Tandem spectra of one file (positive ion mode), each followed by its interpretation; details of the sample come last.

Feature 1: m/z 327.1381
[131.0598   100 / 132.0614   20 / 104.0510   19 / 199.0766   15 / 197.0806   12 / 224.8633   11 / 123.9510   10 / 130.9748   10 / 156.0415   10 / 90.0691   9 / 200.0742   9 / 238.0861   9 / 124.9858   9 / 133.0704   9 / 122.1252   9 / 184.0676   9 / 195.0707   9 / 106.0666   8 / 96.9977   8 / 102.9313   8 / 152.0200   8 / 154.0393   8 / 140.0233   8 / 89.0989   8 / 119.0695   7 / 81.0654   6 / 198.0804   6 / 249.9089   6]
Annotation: Clc1ccc(N2CCN(Cc3c[nH]c4ncccc34)CC2)cc1; C18H19ClN4, [M+H]+. No standard was run. Class: Diazinanes. Retention time: 3.6 min.
Possible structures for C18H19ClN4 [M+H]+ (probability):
- Clc1ccc(N2CCN(Cc3c[nH]c4ncccc34)CC2)cc1 1.00
- something else 0.00

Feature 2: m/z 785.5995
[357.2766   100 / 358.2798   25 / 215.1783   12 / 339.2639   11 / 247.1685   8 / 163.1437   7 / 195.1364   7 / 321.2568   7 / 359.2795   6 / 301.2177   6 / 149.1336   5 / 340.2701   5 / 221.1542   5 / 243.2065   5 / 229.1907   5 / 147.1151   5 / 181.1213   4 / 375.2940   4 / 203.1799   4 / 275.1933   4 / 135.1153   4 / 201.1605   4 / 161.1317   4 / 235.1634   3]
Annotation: The ion is C48H81O8+. Class: Steroids and steroid derivatives. Retention time: 5.3 min.
Possible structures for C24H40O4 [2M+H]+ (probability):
- ChenoDeoxyCholic acid, CC(CCC(=O)O)C1CCC2C3C(O)CC4CC(O)CCC4(C)C3CCC12C 0.30
- Hyodeoxycholic acid, CC(CCC(=O)O)C1CCC2C3CC(O)C4CC(O)CCC4(C)C3CCC12C 0.06
- something else 0.64

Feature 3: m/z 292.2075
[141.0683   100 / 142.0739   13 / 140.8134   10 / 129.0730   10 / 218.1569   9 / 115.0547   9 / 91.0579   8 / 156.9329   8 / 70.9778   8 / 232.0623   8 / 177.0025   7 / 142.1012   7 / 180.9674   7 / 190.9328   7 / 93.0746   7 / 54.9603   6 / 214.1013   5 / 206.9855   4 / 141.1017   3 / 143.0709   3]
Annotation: The ion is C21H26N+. Class: Naphthalenes. Retention time: 4.3 min.

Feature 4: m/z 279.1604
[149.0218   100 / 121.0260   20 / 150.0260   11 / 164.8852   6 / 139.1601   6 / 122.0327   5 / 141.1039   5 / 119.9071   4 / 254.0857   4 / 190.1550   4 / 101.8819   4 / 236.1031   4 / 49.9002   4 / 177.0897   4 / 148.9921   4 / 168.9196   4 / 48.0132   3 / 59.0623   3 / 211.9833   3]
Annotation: C16H23O4+; most likely C16H22O4 as [M+H]+. No structure assigned. Class: Benzene and substituted derivatives. Retention time: 6.2 min.
Possible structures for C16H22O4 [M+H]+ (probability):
- Dibutyl phthalate, CCCCOC(=O)c1ccccc1C(=O)OCCCC 0.23
- Diisobutyl phthalate, CC(C)COC(=O)c1ccccc1C(=O)OCC(C)C 0.06
- something else 0.71

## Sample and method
Mass spectrometer: maXis
Sample: dose: 10 µM; extract: methanol; run type: standard
Title: NIH Pharmacologically Active Library
Repository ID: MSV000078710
